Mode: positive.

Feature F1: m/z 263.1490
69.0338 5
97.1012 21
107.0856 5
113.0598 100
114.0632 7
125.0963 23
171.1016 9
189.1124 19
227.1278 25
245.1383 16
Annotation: C12H23O6+; most likely C12H22O6 as [M+H]+. No structure assigned. Estimated probability 0.99. tR 3.0 min.
Peaks: 69.0338 C4H5O+ | 97.1012 C7H13+ | 107.0856 C8H11+ | 113.0598 C6H9O2+ | 125.0963 C8H13O+ | 171.1016 C9H15O3+ (C3H8O3 lost) | 189.1124 C9H17O4+ (C3H6O2 lost) | 227.1278 C12H19O4+ (2 H2O lost) | 245.1383 C12H21O5+ (H2O lost)

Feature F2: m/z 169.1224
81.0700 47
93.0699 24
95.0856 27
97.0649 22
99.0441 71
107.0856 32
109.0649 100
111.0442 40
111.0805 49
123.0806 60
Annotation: C10H17O2+; most likely C10H16O2 as [M+H]+. No structure assigned. Estimated probability 0.93. tR 2.3 min.
Peaks: 81.0700 C6H9+ (C4H8O2 lost) | 93.0699 C7H9+ (C3H8O2 lost) | 95.0856 C7H11+ (C3H6O2 lost) | 97.0649 C6H9O+ (C4H8O lost) | 99.0441 C5H7O2+ (C5H10 lost) | 107.0856 C8H11+ (C2H6O2 lost) | 109.0649 C7H9O+ (C3H8O lost) | 111.0442 C6H7O2+ (C4H10 lost) | 111.0805 C7H11O+ (C3H6O lost) | 123.0806 C8H11O+ (C2H6O lost)

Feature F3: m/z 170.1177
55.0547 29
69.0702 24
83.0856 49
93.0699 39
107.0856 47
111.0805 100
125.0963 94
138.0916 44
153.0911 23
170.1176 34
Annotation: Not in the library, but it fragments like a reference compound (COc1ccc(OC)c(CCN)c1) offset by -12.0000 = -C. (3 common, 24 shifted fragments) Formula C9H15NO2, [M+H]+. The formula is firmer than the structure. tR 2.5 min.
Peaks: 55.0547 C4H7+ | 69.0702 C5H9+ | 83.0856 C6H11+ (C3H5NO2 lost) | 93.0699 C7H9+ (C2H7NO2 lost) | 107.0856 C8H11+ (CH5NO2 lost) | 111.0805 C7H11O+ (C2H5NO lost) | 125.0963 C8H13O+ (CH3NO lost) | 138.0916 C8H12NO+ (CH4O lost) | 153.0911 C9H13O2+ (NH3 lost) | 170.1176 C9H16NO2+ precursor

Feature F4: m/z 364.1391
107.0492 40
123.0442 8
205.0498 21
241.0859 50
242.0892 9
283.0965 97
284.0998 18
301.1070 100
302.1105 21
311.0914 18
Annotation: C18H22NO7+; most likely C18H18O7 as [M+NH4]+. No structure assigned. Estimated probability 0.99. tR 2.9 min.
Peaks: 107.0492 C7H7O+ | 123.0442 C7H7O2+ | 205.0498 C11H9O4+ | 241.0859 C15H13O3+ | 283.0965 C17H15O4+ (CH7NO3 lost) | 301.1070 C17H17O5+ (CH5NO2 lost) | 311.0914 C18H15O5+ (2 H2O + NH3 lost)

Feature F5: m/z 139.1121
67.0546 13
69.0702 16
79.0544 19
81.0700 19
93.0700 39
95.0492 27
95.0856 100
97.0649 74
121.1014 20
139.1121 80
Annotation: The ion is C9H15O+. Estimated probability 1.00. tR 2.6 min.
Peaks: 67.0546 C5H7+ (C4H8O lost) | 69.0702 C5H9+ (C4H6O lost) | 79.0544 C6H7+ (C3H8O lost) | 81.0700 C6H9+ (C3H6O lost) | 93.0700 C7H9+ (C2H6O lost) | 95.0492 C6H7O+ (C3H8 lost) | 95.0856 C7H11+ (C2H4O lost) | 97.0649 C6H9O+ (C3H6 lost) | 121.1014 C9H13+ (H2O lost) | 139.1121 C9H15O+ precursor

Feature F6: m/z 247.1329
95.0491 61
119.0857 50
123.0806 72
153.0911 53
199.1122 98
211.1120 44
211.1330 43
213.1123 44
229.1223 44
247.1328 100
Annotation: The ion is C15H19O3+. Estimated probability 1.00. tR 2.5 min.
Peaks: 95.0491 C6H7O+ | 119.0857 C9H11+ | 123.0806 C8H11O+ | 153.0911 C9H13O2+ (C6H6O lost) | 199.1122 C14H15O+ (CH4O2 lost) | 211.1120 C15H15O+ (2 H2O lost) | 229.1223 C15H17O2+ (H2O lost) | 247.1328 C15H19O3+ precursor

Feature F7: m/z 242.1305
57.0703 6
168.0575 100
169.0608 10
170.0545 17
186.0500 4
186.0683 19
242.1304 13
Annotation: C13H20ClNO, seen as [M+H]+; assigned to threo-Dihydrobupropion, CC(NC(C)(C)C)C(O)c1cccc(Cl)c1. Estimated probability 0.95. tR 3.0 min.
Peaks: 57.0703 C4H9+ | 168.0575 C9H11ClN+ (C4H10O lost) | 186.0683 C9H13ClNO+ (C4H8 lost) | 242.1304 C13H21ClNO+ precursor
Structure candidates for C13H20ClNO [M+H]+, most likely first: 0.95 threo-Dihydrobupropion, CC(NC(C)(C)C)C(O)c1cccc(Cl)c1 | 0.05 none of these

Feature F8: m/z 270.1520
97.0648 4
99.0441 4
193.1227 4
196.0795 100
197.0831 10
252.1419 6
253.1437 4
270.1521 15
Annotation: C14H24NO2S+; most likely C14H23NO2S as [M+H]+. No structure assigned. Estimated probability 0.99. tR 2.7 min.
Peaks: 97.0648 C6H9O+ | 99.0441 C5H7O2+ | 193.1227 C12H17O2+ (C2H7NS lost) | 196.0795 C10H14NOS+ (C4H10O lost) | 252.1419 C14H22NOS+ (H2O lost) | 270.1521 C14H24NO2S+ precursor

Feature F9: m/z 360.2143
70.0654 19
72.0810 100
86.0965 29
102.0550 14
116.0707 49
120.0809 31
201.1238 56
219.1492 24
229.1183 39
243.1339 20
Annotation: C16H30N3O6+; most likely C16H29N3O6 as [M+H]+. No structure assigned. Estimated probability 0.97. tR 2.4 min.
Peaks: 70.0654 C4H8N+ | 72.0810 C4H10N+ | 86.0965 C5H12N+ | 102.0550 C4H8NO2+ | 116.0707 C5H10NO2+ | 120.0809 C8H10N+ | 201.1238 C9H17N2O3+ | 219.1492 C13H19N2O+ | 229.1183 C10H17N2O4+ | 243.1339 C11H19N2O4+

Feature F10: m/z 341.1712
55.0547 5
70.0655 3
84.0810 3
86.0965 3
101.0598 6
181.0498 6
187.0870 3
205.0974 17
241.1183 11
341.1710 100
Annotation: C16H25N2O6+; most likely C16H24N2O6 as [M+H]+. No structure assigned. Estimated probability 0.76. tR 2.2 min.
Peaks: 55.0547 C4H7+ | 70.0655 C4H8N+ | 84.0810 C5H10N+ | 86.0965 C5H12N+ | 101.0598 C5H9O2+ | 181.0498 C9H9O4+ | 187.0870 C11H11N2O+ | 205.0974 C11H13N2O2+ | 241.1183 C11H17N2O4+ | 341.1710 C16H25N2O6+ precursor

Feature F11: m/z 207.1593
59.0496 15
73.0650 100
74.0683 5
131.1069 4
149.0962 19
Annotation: C10H23O4+; most likely C10H22O4 as [M+H]+. No structure assigned. Estimated probability 0.95. tR 2.7 min.
Peaks: 59.0496 C3H7O+ | 73.0650 C4H9O+ | 131.1069 C7H15O2+ (C3H8O2 lost)
Structure candidates for C10H22O4 [M+H]+, most likely first: 0.44 COCC(C)OCC(C)OCC(C)O | 0.04 2-[2-(2-methoxypropoxy)propoxy]propan-1-ol, COC(C)COC(C)COC(C)CO | 0.52 none of these

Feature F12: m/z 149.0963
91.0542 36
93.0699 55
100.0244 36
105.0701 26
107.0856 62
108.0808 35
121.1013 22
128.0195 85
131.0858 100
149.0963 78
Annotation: The ion is C10H13O+. Estimated probability 0.95. tR 2.6 min.
Peaks: 91.0542 C7H7+ (C3H6O lost) | 93.0699 C7H9+ (C3H4O lost) | 105.0701 C8H9+ (C2H4O lost) | 107.0856 C8H11+ (C2H2O lost) | 121.1013 C9H13+ (CO lost) | 131.0858 C10H11+ (H2O lost) | 149.0963 C10H13O+ precursor

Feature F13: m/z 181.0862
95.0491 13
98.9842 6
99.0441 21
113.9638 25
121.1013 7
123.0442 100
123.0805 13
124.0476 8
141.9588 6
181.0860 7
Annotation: The ion is C10H13O3+. Estimated probability 0.99. tR 3.0 min.
Peaks: 95.0491 C6H7O+ (C4H6O2 lost) | 99.0441 C5H7O2+ (C5H6O lost) | 123.0442 C7H7O2+ (C3H6O lost) | 123.0805 C8H11O+ (C2H2O2 lost) | 181.0860 C10H13O3+ precursor

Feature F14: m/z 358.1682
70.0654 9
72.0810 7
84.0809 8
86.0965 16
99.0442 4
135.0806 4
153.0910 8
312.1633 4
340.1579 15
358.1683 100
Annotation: Formula only (level 4): ion C17H28NO5S+; adduct uncertain. tR 2.5 min.
Peaks: 70.0654 C4H8N+ | 72.0810 C4H10N+ | 84.0809 C5H10N+ | 86.0965 C5H12N+ | 99.0442 C5H7O2+ | 135.0806 C9H11O+ | 153.0910 C9H13O2+ | 312.1633 C16H26NO3S+ (CH2O2 lost) | 340.1579 C17H26NO4S+ (H2O lost) | 358.1683 C17H28NO5S+ precursor

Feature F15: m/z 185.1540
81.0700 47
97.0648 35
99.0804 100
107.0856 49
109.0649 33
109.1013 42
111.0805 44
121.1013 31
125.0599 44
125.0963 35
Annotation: C11H21O2+; most likely C11H20O2 as [M+H]+. No structure assigned. Estimated probability 0.94. tR 3.1 min.
Peaks: 81.0700 C6H9+ | 97.0648 C6H9O+ (C5H12O lost) | 99.0804 C6H11O+ (C5H10O lost) | 107.0856 C8H11+ (C3H10O2 lost) | 109.1013 C8H13+ (C3H8O2 lost) | 111.0805 C7H11O+ (C4H10O lost) | 121.1013 C9H13+ (C2H8O2 lost) | 125.0963 C8H13O+ (C3H8O lost)

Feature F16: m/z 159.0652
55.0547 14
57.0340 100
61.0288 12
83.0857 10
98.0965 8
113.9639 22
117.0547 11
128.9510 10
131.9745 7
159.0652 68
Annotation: The ion is C7H11O4+. Estimated probability 0.93. tR 2.9 min.
Peaks: 55.0547 C4H7+ | 57.0340 C3H5O+ | 61.0288 C2H5O2+ (C5H6O2 lost) | 117.0547 C5H9O3+ (C2H2O lost) | 159.0652 C7H11O4+ precursor
Structure candidates, most likely first: 0.08 [(E)-3-acetyloxyprop-2-enyl] acetate, CC(=O)OC=CCOC(C)=O as [M+H]+ | 0.07 2-acetyloxyprop-1-enyl acetate, CC(=O)OC=C(C)OC(C)=O as [M+H]+ | 0.05 Glyceryl diacetate, CC(=O)OCC(CO)OC(C)=O as [M+H-H2O]+ | 0.80 none of these

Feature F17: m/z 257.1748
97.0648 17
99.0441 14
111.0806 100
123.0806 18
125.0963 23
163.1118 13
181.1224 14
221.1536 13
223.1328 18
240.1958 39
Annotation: The ion is C14H25O4+. Estimated probability 0.98. tR 2.5 min.
Peaks: 97.0648 C6H9O+ | 99.0441 C5H7O2+ | 111.0806 C7H11O+ | 123.0806 C8H11O+ | 125.0963 C8H13O+ | 163.1118 C11H15O+ (C3H10O3 lost) | 181.1224 C11H17O2+ (C3H8O2 lost) | 221.1536 C14H21O2+ (2 H2O lost) | 223.1328 C13H19O3+ (CH6O lost)

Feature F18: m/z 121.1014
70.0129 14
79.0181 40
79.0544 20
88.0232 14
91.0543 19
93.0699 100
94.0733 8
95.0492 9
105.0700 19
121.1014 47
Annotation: The ion is C9H13+. Estimated probability 0.93. tR 2.6 min.
Peaks: 79.0544 C6H7+ (C3H6 lost) | 91.0543 C7H7+ (C2H6 lost) | 93.0699 C7H9+ (C2H4 lost) | 105.0700 C8H9+ (CH4 lost) | 121.1014 C9H13+ precursor

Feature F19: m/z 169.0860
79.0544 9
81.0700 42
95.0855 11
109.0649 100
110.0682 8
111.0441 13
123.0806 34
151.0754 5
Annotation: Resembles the [M+H]+ spectrum of 4-hydroxy-3-methylbenzoic acid (Cc1cc(C(=O)O)ccc1O, m/z 153.0546); the precursor differs by +CH4. (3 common, 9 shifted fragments) So [M+H]+ of C9H12O3. The formula is firmer than the structure. tR 2.4 min.
Peaks: 79.0544 C6H7+ (C3H6O3 lost) | 81.0700 C6H9+ (C3H4O3 lost) | 95.0855 C7H11+ (C2H2O3 lost) | 109.0649 C7H9O+ (C2H4O2 lost) | 111.0441 C6H7O2+ (C3H6O lost) | 123.0806 C8H11O+ (CH2O2 lost) | 151.0754 C9H11O2+ (H2O lost)

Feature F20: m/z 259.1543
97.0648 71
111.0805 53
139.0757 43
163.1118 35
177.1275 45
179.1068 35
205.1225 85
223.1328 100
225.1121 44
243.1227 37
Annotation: The ion is C13H23O5+. Estimated probability 0.99. tR 2.5 min.
Peaks: 97.0648 C6H9O+ | 111.0805 C7H11O+ | 139.0757 C8H11O2+ | 163.1118 C11H15O+ (C2H8O4 lost) | 177.1275 C12H17O+ (CH6O4 lost) | 179.1068 C11H15O2+ (C2H8O3 lost) | 205.1225 C13H17O2+ (3 H2O lost) | 223.1328 C13H19O3+ (2 H2O lost) | 225.1121 C12H17O4+ (CH6O lost) | 243.1227 C12H19O5+ (CH4 lost)
